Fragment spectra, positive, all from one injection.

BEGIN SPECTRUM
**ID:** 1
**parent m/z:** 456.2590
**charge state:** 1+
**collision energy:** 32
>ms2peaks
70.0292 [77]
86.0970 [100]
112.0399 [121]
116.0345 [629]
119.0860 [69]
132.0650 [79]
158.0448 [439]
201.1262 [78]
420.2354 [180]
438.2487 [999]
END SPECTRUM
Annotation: Ion formula C23H38NO8+; adduct and structure open. Estimated probability 0.93. Retention 8.3 min.
Annotated peaks: 70.0292 C3H4NO+; 86.0970 C5H12N+; 112.0399 C5H6NO2+; 116.0345 C4H6NO3+; 119.0860 C9H11+; 132.0650 C5H10NO3+; 158.0448 C6H8NO4+; 438.2487 C23H36NO7+

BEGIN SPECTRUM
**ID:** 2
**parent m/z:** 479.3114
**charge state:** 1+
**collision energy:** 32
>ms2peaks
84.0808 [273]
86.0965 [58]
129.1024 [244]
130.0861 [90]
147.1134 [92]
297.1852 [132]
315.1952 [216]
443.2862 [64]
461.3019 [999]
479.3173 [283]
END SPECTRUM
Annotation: Ion formula C26H43N2O6+; adduct and structure open. Estimated probability 0.99. Retention 8.4 min.
Annotated peaks: 84.0808 C5H10N+; 86.0965 C5H12N+; 129.1024 C6H13N2O+; 130.0861 C6H12NO2+; 147.1134 C6H15N2O2+; 315.1952 C20H27O3+; 461.3019 C26H41N2O5+; 479.3173 C26H43N2O6+ (precursor)

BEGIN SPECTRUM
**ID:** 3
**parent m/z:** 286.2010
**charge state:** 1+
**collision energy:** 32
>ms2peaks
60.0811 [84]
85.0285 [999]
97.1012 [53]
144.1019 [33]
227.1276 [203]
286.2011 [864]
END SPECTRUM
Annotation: Ion formula C15H28NO4+; adduct and structure open. Class: Fatty Acyls. Estimated probability 1.00. Retention 8.2 min.
Annotated peaks: 60.0811 C3H10N+; 85.0285 C4H5O2+; 97.1012 C7H13+; 227.1276 C12H19O4+; 286.2011 C15H28NO4+ (precursor)

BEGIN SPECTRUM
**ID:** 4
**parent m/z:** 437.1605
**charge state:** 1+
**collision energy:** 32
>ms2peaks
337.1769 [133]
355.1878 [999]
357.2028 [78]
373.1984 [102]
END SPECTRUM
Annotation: Ion C20H30NaO7S+, likely [M+Na]+ of C20H30O7S; structure open. Estimated probability 0.96. Retention 8.7 min.
Annotated peaks: 355.1878 C20H28NaO4+; 357.2028 C20H30NaO4+; 373.1984 C20H30NaO5+

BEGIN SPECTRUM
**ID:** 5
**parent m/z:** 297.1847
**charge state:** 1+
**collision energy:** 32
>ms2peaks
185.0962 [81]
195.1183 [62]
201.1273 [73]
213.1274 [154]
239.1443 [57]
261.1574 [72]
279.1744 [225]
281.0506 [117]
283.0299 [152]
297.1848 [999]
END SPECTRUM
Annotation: Ion formula C20H25O2+; adduct and structure open. Estimated probability 1.00. Retention 8.7 min.
Annotated peaks: 185.0962 C13H13O+; 201.1273 C14H17O+; 213.1274 C15H17O+; 279.1744 C20H23O+; 297.1848 C20H25O2+ (precursor)

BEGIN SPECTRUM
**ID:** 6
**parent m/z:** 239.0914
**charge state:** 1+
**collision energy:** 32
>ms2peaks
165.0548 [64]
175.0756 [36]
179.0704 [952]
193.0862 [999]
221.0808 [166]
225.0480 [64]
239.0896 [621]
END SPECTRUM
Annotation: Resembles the [M+H-H2O]+ spectrum of 3-hydroxy-4,6-nonadienoic acid (CCC=CC=CC(O)CC(=O)O, m/z 153.0910); the precursor differs by +C3H2O3. That gives C12H15O5+. The formula is firmer than the structure. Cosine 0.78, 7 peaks. Retention 8.5 min.
Annotated peaks: 165.0548 C9H9O3+; 179.0704 C10H11O3+; 193.0862 C11H13O3+; 221.0808 C12H13O4+; 239.0896 C12H15O5+ (precursor)

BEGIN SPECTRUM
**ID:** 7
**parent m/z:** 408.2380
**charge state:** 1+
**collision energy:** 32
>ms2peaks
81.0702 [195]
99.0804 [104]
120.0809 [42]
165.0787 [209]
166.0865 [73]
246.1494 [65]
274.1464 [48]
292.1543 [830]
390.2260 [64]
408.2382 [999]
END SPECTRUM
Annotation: Ion formula C22H34NO6+; adduct and structure open. Estimated probability 0.99. Retention 8.1 min.
Annotated peaks: 81.0702 C6H9+; 99.0804 C6H11O+; 120.0809 C8H10N+; 165.0787 C9H11NO2+•; 166.0865 C9H12NO2+; 246.1494 C15H20NO2+; 292.1543 C16H22NO4+; 408.2382 C22H34NO6+ (precursor)

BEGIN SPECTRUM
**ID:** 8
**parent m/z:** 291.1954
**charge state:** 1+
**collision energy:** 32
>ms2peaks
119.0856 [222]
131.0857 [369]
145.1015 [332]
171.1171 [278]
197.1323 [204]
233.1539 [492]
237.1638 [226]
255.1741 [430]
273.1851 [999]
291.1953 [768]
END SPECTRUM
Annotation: Ion formula C18H27O3+; adduct and structure open. Estimated probability 1.00. Retention 8.4 min.
Annotated peaks: 119.0856 C9H11+; 131.0857 C10H11+; 145.1015 C11H13+; 171.1171 C13H15+; 197.1323 C15H17+; 233.1539 C15H21O2+; 237.1638 C18H21+; 255.1741 C18H23O+; 273.1851 C18H25O2+; 291.1953 C18H27O3+ (precursor)

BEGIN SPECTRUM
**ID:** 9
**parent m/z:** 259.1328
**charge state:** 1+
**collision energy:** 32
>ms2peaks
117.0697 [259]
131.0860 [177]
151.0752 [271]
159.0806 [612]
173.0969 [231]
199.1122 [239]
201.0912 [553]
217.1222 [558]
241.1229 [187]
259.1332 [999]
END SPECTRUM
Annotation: Ion formula C16H19O3+; adduct and structure open. Estimated probability 1.00. Retention 8.0 min.
Annotated peaks: 117.0697 C9H9+; 131.0860 C10H11+; 151.0752 C9H11O2+; 159.0806 C11H11O+; 173.0969 C12H13O+; 199.1122 C14H15O+; 201.0912 C13H13O2+; 217.1222 C14H17O2+; 241.1229 C16H17O2+; 259.1332 C16H19O3+ (precursor)

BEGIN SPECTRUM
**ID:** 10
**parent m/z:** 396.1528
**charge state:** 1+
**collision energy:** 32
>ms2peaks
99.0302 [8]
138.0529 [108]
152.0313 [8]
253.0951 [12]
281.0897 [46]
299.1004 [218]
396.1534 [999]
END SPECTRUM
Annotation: Ion C19H23N3NaO5+, likely [M+Na]+ of C19H23N3O5; structure open. Estimated probability 0.98. Retention 8.4 min.
Structure candidates for C19H23N3O5 [M+Na]+, most likely first: O=C1CCC(C(=O)NC(Cc2ccccc2)C(=O)N2CCCC2C(=O)O)N1: 48%; CC(C)CC(C(=O)N1CCCC1C(=O)O)n1c(O)nc2ccccc2c1=O: 5%; something else: 47%
Annotated peaks: 138.0529 C5H9NNaO2+; 253.0951 C13H14N2NaO2+; 281.0897 C14H14N2NaO3+; 299.1004 C14H16N2NaO4+; 396.1534 C19H23N3NaO5+ (precursor)

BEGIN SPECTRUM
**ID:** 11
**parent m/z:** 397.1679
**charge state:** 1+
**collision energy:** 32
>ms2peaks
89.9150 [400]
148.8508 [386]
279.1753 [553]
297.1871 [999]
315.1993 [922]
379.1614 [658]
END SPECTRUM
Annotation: Unassigned. Retention 8.7 min.

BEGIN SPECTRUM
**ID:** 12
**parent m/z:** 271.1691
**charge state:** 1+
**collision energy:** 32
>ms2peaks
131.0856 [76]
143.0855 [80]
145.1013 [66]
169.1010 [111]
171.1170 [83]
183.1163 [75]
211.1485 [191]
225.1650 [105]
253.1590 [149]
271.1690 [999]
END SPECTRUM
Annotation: Ion formula C18H23O2+; adduct and structure open. Estimated probability 1.00. Retention 8.4 min.
Annotated peaks: 131.0856 C10H11+; 143.0855 C11H11+; 145.1013 C11H13+; 169.1010 C13H13+; 171.1170 C13H15+; 183.1163 C14H15+; 211.1485 C16H19+; 253.1590 C18H21O+; 271.1690 C18H23O2+ (precursor)

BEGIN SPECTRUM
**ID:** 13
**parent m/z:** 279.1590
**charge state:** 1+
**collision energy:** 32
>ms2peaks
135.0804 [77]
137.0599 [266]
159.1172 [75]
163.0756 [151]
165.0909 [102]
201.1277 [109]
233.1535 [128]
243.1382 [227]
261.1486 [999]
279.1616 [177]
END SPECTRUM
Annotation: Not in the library, but it fragments like 9a-hydroxy-3,4a,5-trimethyl-5,6,7,8,8a,9-hexahydro-4H-benzo[f][1]benzofuran-2-one (CC1=C2CC3(C)C(C)CCCC3CC2(O)OC1=O) offset by +27.9949 = +CO. Likely C16H22O4, observed as [M+H]+. The scaffold is a hypothesis. Retention 8.3 min.
Annotated peaks: 135.0804 C9H11O+; 137.0599 C8H9O2+; 159.1172 C12H15+; 163.0756 C10H11O2+; 165.0909 C10H13O2+; 233.1535 C15H21O2+; 243.1382 C16H19O2+; 261.1486 C16H21O3+; 279.1616 C16H23O4+ (precursor)

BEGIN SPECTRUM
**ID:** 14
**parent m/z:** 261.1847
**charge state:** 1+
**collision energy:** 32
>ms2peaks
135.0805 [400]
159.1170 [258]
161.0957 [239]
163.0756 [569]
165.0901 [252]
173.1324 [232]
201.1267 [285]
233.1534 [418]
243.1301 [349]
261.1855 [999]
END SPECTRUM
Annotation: Ion formula C17H25O2+; adduct and structure open. Estimated probability 0.96. Retention 8.4 min.
Annotated peaks: 135.0805 C9H11O+; 159.1170 C12H15+; 161.0957 C11H13O+; 163.0756 C10H11O2+; 173.1324 C13H17+; 201.1267 C14H17O+; 233.1534 C15H21O2+; 261.1855 C17H25O2+ (precursor)

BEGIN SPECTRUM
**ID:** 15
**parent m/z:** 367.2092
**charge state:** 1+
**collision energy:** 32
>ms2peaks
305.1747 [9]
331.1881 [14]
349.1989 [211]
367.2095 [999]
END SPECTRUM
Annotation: Ion C18H32NaO6+, likely [M+Na]+ of C18H32O6; structure open. Estimated probability 0.96. Retention 8.4 min.
Annotated peaks: 349.1989 C18H30NaO5+; 367.2095 C18H32NaO6+ (precursor)

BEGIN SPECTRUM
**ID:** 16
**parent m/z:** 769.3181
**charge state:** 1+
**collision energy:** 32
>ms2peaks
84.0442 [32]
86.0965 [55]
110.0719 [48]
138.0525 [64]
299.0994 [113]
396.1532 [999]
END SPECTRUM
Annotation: Ion C38H46N6NaO10+, likely [2M+Na]+ of C19H23N3O5; structure open. Another ion of the same compound would help confirm this. Estimated probability 0.90. Retention 8.3 min.
Annotated peaks: 86.0965 C5H12N+; 110.0719 C5H8N3+; 138.0525 C5H9NNaO2+

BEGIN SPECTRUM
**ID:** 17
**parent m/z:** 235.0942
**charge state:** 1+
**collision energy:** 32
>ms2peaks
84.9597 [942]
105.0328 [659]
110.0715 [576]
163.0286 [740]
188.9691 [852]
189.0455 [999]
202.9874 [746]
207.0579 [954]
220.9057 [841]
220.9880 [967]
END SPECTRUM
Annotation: No confident match or formula. Retention 8.6 min.

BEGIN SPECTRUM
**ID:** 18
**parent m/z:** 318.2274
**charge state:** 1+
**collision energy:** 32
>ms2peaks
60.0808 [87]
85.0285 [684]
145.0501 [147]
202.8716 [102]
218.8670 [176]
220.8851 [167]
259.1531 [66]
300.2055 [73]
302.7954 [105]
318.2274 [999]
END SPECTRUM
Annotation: acylcarnitine; CAR 9:0;O; C16H31NO5; [M+H]+. Retention 8.7 min.
Annotated peaks: 60.0808 C3H10N+; 85.0285 C4H5O2+; 145.0501 C6H9O4+; 318.2274 C16H32NO5+ (precursor)

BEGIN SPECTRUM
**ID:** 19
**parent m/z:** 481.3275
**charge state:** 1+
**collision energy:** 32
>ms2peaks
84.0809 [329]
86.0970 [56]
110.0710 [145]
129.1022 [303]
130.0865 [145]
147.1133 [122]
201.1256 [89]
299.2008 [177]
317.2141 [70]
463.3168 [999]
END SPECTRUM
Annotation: Ion formula C26H45N2O6+; adduct and structure open. Estimated probability 0.97. Retention 8.5 min.
Annotated peaks: 84.0809 C5H10N+; 86.0970 C5H12N+; 129.1022 C6H13N2O+; 130.0865 C6H12NO2+; 147.1133 C6H15N2O2+; 463.3168 C26H43N2O5+

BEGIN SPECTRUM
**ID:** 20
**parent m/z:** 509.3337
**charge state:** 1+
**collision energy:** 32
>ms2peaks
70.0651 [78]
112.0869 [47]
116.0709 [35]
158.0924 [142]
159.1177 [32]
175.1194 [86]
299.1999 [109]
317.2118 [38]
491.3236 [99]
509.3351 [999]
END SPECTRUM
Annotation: Ion C26H45N4O6+, likely [M+H]+ of C26H44N4O6; structure open. Estimated probability 0.81. Retention 8.6 min.
Annotated peaks: 70.0651 C4H8N+; 112.0869 C5H10N3+; 116.0709 C5H10NO2+; 158.0924 C6H12N3O2+; 159.1177 C12H15+; 175.1194 C6H15N4O2+; 299.1999 C20H27O2+; 317.2118 C20H29O3+; 491.3236 C26H43N4O5+; 509.3351 C26H45N4O6+ (precursor)

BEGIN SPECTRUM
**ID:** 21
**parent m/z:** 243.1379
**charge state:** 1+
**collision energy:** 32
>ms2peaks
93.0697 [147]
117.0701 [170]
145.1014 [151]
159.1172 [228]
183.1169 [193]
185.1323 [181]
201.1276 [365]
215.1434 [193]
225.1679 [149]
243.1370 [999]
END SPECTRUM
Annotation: Ion formula C16H19O2+; adduct and structure open. Estimated probability 1.00. Retention 8.4 min.
Annotated peaks: 93.0697 C7H9+; 117.0701 C9H9+; 145.1014 C11H13+; 159.1172 C12H15+; 183.1169 C14H15+; 185.1323 C14H17+; 201.1276 C14H17O+; 215.1434 C15H19O+; 243.1370 C16H19O2+ (precursor)

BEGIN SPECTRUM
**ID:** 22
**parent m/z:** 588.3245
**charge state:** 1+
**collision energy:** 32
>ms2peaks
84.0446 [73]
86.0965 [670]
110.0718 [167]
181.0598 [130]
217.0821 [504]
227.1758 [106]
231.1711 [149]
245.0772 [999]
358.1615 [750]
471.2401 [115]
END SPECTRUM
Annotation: Ion C26H46N5O10+, likely [M+H]+ of C26H45N5O10; structure open. Estimated probability 0.99. Retention 8.8 min.
Annotated peaks: 84.0446 C4H6NO+; 86.0965 C5H12N+; 110.0718 C5H8N3+; 181.0598 C6H7N5O2+•; 217.0821 C8H13N2O5+; 227.1758 C12H23N2O2+; 231.1711 C11H23N2O3+; 245.0772 C9H13N2O6+; 358.1615 C15H24N3O7+

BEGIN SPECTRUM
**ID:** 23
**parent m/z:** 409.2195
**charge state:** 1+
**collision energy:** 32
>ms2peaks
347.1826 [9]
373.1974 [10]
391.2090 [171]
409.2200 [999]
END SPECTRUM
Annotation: Ion C20H34NaO7+, likely [M+Na]+ of C20H34O7; structure open. Estimated probability 0.96. Retention 8.4 min.
Structure candidates for C20H34O7 [M+Na]+, most likely first: Rhodojaponin VI, CC1(O)CC23CC(O)C4(O)C(C(O)C(O)C4(C)C)C(C)(O)C2CCC1C3O: 12%; CC(O)CCCC(O)C=CC1C(O)CC(O)C1CC(=O)CCCCC(=O)O: 11%; Kalmitoxin I, CC1(O)CC23C(O)C1CCC2C(C)(O)C1CC(O)C(C)(C)C1(O)C(O)C3O: 5%; something else: 72%
Annotated peaks: 347.1826 C18H28NaO5+; 391.2090 C20H32NaO6+; 409.2200 C20H34NaO7+ (precursor)

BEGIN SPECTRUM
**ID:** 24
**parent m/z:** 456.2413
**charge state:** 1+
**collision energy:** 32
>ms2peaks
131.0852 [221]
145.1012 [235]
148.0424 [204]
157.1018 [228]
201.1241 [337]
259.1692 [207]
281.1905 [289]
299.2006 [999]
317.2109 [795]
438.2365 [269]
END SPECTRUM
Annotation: Ion formula C23H38NO6S+; adduct and structure open. Estimated probability 0.99. Retention 8.6 min.
Annotated peaks: 131.0852 C10H11+; 145.1012 C11H13+; 148.0424 C5H10NO2S+; 157.1018 C12H13+; 259.1692 C17H23O2+; 281.1905 C20H25O+; 299.2006 C20H27O2+; 317.2109 C20H29O3+

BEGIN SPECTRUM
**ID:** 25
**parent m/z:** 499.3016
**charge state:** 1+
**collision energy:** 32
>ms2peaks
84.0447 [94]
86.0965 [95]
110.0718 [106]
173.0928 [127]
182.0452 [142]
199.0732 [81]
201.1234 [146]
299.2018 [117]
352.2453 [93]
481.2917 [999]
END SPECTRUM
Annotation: Ion C25H43N2O8+, likely [M+H]+ of C25H42N2O8; structure open. Estimated probability 0.91. Retention 8.6 min.
Annotated peaks: 84.0447 C4H6NO+; 86.0965 C5H12N+; 173.0928 C7H13N2O3+; 182.0452 C8H8NO4+; 201.1234 C9H17N2O3+; 481.2917 C25H41N2O7+

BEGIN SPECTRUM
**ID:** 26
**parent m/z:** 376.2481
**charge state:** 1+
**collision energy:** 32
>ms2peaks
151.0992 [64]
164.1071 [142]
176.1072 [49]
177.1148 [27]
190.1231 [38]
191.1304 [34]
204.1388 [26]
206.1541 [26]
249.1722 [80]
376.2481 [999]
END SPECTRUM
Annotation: Ion C22H34NO4+, likely [M+H]+ of C22H33NO4; structure open. Estimated probability 0.75. Retention 8.6 min.
Annotated peaks: 151.0992 C9H13NO+•; 164.1071 C10H14NO+; 176.1072 C11H14NO+; 190.1231 C12H16NO+; 191.1304 C12H17NO+•; 204.1388 C13H18NO+; 206.1541 C13H20NO+; 249.1722 C15H23NO2+•; 376.2481 C22H34NO4+ (precursor)

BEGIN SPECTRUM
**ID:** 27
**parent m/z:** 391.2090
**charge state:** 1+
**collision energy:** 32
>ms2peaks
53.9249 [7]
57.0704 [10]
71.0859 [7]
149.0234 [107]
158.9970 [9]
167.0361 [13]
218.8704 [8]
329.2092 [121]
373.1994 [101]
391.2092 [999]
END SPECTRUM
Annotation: Ion C20H32NaO6+, likely [M+Na]+ of C20H32O6; structure open. Estimated probability 0.95. Retention 8.6 min.
Annotated peaks: 57.0704 C4H9+; 71.0859 C5H11+; 149.0234 C8H5O3+; 329.2092 C19H30NaO3+; 373.1994 C20H30NaO5+; 391.2092 C20H32NaO6+ (precursor)

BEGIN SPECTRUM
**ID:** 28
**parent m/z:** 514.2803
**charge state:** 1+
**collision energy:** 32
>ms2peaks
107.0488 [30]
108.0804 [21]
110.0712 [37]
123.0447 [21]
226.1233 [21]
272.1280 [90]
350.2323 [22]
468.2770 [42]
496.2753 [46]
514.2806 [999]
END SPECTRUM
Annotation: Ion formula C29H40NO7+; adduct and structure open. Estimated probability 0.93. Retention 8.2 min.
Annotated peaks: 107.0488 C7H7O+; 108.0804 C7H10N+; 123.0447 C7H7O2+; 226.1233 C15H16NO+; 272.1280 C16H18NO3+; 350.2323 C20H32NO4+; 514.2806 C29H40NO7+ (precursor)

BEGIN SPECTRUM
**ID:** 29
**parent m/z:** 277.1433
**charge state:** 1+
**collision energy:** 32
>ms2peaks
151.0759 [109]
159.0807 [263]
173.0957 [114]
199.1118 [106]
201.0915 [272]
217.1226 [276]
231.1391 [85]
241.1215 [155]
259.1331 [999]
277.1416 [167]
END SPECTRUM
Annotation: Ion formula C16H21O4+; adduct and structure open. Estimated probability 0.99. Retention 8.0 min.
Annotated peaks: 151.0759 C9H11O2+; 159.0807 C11H11O+; 173.0957 C12H13O+; 199.1118 C14H15O+; 201.0915 C13H13O2+; 217.1226 C14H17O2+; 231.1391 C15H19O2+; 259.1331 C16H19O3+; 277.1416 C16H21O4+ (precursor)

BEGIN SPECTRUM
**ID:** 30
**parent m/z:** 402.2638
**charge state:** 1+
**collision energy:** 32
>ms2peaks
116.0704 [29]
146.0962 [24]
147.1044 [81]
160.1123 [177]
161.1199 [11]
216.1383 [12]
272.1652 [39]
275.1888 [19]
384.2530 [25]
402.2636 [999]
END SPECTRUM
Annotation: Best ion formula, uncertain: C24H36NO4+. Another ion of the same compound would help confirm this. Estimated probability 0.83. Retention 8.4 min.
Annotated peaks: 116.0704 C5H10NO2+; 146.0962 C10H12N+; 147.1044 C10H13N+•; 160.1123 C11H14N+; 216.1383 C14H18NO+; 272.1652 C17H22NO2+; 275.1888 C17H25NO2+•; 384.2530 C24H34NO3+; 402.2636 C24H36NO4+ (precursor)

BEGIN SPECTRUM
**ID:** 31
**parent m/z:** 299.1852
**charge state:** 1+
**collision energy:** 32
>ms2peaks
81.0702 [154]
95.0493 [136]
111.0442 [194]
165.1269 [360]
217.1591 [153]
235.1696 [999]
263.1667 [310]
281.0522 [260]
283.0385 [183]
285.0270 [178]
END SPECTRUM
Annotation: Ion formula C16H27O5+; adduct and structure open. Estimated probability 0.99. Retention 8.5 min.
Annotated peaks: 81.0702 C6H9+; 95.0493 C6H7O+; 111.0442 C6H7O2+; 165.1269 C11H17O+; 217.1591 C15H21O+; 235.1696 C15H23O2+

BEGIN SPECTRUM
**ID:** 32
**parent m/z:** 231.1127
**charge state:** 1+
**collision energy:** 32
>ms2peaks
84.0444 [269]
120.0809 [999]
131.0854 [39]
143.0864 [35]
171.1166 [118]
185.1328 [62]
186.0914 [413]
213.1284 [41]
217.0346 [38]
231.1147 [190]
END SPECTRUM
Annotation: Ion formula C13H15N2O2+; adduct and structure open. Estimated probability 1.00. Retention 8.4 min.
Structure candidates, most likely first: 4-amino-5-(2,3-dihydroindol-1-yl)-5-oxopentanoic acid, NC(CCC(=O)O)C(=O)N1CCc2ccccc21 as [M+H-H2O]+: 19%; 3-(1,3-dihydroisoindol-2-yl)piperidine-2,6-dione, O=C1CCC(N2Cc3ccccc3C2)C(=O)N1 as [M+H]+: 8%; O=C1NC2CCC(=O)N2C1Cc1ccccc1 as [M+H]+: 7%; N-(2-hydroxy-2-phenylethyl)-5-oxopyrrolidine-2-carboxamide, O=C1CCC(C(=O)NCC(O)c2ccccc2)N1 as [M+H-H2O]+: 4%; something else: 62%
Annotated peaks: 84.0444 C4H6NO+; 120.0809 C8H10N+; 186.0914 C12H12NO+; 231.1147 C13H15N2O2+ (precursor)

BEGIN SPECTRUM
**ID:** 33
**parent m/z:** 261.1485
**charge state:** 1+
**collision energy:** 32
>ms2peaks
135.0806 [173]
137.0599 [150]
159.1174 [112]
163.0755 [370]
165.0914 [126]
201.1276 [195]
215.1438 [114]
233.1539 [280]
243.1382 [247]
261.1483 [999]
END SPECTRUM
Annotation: Ion formula C16H21O3+; adduct and structure open. Estimated probability 1.00. Retention 8.3 min.
Annotated peaks: 135.0806 C9H11O+; 137.0599 C8H9O2+; 159.1174 C12H15+; 163.0755 C10H11O2+; 165.0914 C10H13O2+; 201.1276 C14H17O+; 215.1438 C15H19O+; 233.1539 C15H21O2+; 243.1382 C16H19O2+; 261.1483 C16H21O3+ (precursor)

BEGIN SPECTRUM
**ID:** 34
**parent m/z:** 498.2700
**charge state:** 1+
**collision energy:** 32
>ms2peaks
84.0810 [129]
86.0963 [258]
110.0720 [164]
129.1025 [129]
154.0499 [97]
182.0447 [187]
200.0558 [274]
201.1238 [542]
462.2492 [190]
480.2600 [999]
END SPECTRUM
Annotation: Ion formula C25H40NO9+; adduct and structure open. Estimated probability 0.93. Retention 8.3 min.
Annotated peaks: 84.0810 C5H10N+; 86.0963 C5H12N+; 154.0499 C7H8NO3+; 182.0447 C8H8NO4+; 200.0558 C8H10NO5+; 462.2492 C25H36NO7+; 480.2600 C25H38NO8+

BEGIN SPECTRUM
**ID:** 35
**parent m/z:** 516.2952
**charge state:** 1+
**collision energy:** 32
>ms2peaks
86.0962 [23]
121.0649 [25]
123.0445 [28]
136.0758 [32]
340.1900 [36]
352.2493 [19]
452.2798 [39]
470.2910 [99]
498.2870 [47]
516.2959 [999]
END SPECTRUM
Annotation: Ion C29H42NO7+, likely [M+H]+ of C29H41NO7; structure open. Estimated probability 0.93. Retention 8.2 min.
Annotated peaks: 86.0962 C5H12N+; 121.0649 C8H9O+; 123.0445 C7H7O2+; 136.0758 C8H10NO+; 340.1900 C21H26NO3+; 352.2493 C20H34NO4+; 452.2798 C28H38NO4+; 470.2910 C28H40NO5+; 498.2870 C29H40NO6+; 516.2959 C29H42NO7+ (precursor)

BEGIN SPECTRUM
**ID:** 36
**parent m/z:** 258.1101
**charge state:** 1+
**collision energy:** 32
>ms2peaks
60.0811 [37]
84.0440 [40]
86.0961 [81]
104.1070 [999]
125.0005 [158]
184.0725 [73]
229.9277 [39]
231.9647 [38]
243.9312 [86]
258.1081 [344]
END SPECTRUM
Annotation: [M]+, C8H21NO6P, C[N+](C)(C)CCOP(=O)(O)OCC(O)CO, Glycero-3-phosphocholine [level 2]. Belongs to Glycerophospholipids. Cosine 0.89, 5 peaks. Retention 8.3 min.
Annotated peaks: 60.0811 C3H10N+; 86.0961 C5H12N+; 104.1070 C5H14NO+; 125.0005 C2H6O4P+; 184.0725 C5H15NO4P+; 258.1081 C8H21NO6P+ (precursor)

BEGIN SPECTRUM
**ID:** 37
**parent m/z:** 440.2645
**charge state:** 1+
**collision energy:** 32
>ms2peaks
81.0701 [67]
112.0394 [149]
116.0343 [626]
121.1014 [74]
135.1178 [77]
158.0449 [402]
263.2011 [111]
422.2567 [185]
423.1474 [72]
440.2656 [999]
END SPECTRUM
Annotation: Best ion formula, uncertain: C23H38NO7+. Estimated probability 0.86. Retention 8.7 min.
Annotated peaks: 81.0701 C6H9+; 112.0394 C5H6NO2+; 116.0343 C4H6NO3+; 121.1014 C9H13+; 135.1178 C10H15+; 158.0449 C6H8NO4+; 263.2011 C17H27O2+; 440.2656 C23H38NO7+ (precursor)

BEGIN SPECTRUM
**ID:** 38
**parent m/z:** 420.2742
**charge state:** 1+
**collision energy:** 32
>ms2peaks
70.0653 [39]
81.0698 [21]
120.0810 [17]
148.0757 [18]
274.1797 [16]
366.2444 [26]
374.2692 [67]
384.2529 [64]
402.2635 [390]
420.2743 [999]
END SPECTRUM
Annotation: Ion C24H38NO5+, likely [M+H]+ of C24H37NO5; structure open. Estimated probability 0.86. Retention 8.4 min.
Structure candidates for C24H37NO5 [M+H]+, most likely first: Aspochalasin E, CC1=CC2C=C(C)C(C)C3C(CC(C)C)NC(=O)C23C(=O)CC(O)C(O)C(O)CC1: 15%; something else: 85%
Annotated peaks: 70.0653 C4H8N+; 81.0698 C6H9+; 120.0810 C8H10N+; 148.0757 C9H10NO+; 274.1797 C17H24NO2+; 366.2444 C24H32NO2+; 374.2692 C23H36NO3+; 384.2529 C24H34NO3+; 402.2635 C24H36NO4+; 420.2743 C24H38NO5+ (precursor)

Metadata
Sample origin: Homo sapiens
MS platform: Thermo Q Exactive HF-X Orbitrap
Run details: clinical group: normal semen quality; birth outcome: Live birth; material: seminal plasma; chromatography: Reversed phase; Acquity UPLC HSS T3 C18 (100 x 2.1mm, 1.8um); seminal quality: NSQ
Project: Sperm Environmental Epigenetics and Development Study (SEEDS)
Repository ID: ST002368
